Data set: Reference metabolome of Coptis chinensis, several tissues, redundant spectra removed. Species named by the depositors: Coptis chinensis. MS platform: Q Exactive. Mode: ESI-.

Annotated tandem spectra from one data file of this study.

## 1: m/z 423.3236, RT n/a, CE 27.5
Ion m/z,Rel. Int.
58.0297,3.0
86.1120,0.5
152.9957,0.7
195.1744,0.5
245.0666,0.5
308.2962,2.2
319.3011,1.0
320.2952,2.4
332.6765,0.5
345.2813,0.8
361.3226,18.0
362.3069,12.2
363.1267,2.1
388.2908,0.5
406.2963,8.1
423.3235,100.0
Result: Tentative composition C24H43N2O4-. Estimated probability 0.81.
Assigned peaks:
  58.0297: C2H4NO-
  308.2962: C20H38NO-
  319.3011: C22H39O-
  320.2952: C21H38NO-
  345.2813: C23H37O2- loss of CH6N2O2
  361.3226: C23H41N2O- loss of CH2O3
  362.3069: C23H40NO2- loss of CH3NO2
  406.2963: C24H40NO4- loss of NH3
  423.3235: precursor

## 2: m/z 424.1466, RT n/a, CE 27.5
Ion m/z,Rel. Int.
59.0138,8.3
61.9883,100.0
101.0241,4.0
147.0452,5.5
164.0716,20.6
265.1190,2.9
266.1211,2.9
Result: Not annotated.

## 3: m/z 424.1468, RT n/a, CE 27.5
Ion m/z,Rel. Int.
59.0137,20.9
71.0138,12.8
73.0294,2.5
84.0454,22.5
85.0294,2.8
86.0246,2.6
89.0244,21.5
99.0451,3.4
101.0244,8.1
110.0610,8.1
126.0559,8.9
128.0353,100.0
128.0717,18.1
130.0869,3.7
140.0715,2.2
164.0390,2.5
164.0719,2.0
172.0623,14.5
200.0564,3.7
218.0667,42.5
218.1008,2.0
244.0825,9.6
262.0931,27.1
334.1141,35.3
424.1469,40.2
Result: C16H26NO12-; most likely C16H27NO12 as [M-H]-. No structure assigned. Estimated probability 0.97.
Assigned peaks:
  59.0137: C2H3O2-
  71.0138: C3H3O2-
  84.0454: C4H6NO-
  89.0244: C3H5O3-
  101.0244: C4H5O3-
  110.0610: C6H8NO-
  126.0559: C6H8NO2-
  128.0353: C5H6NO3-
  128.0717: C6H10NO2-
  172.0623: C7H10NO4-
  218.0667: C8H12NO6-
  244.0825: C10H14NO6-
  262.0931: C10H16NO7-
  334.1141: C13H20NO9- loss of C3H6O3
  424.1469: precursor
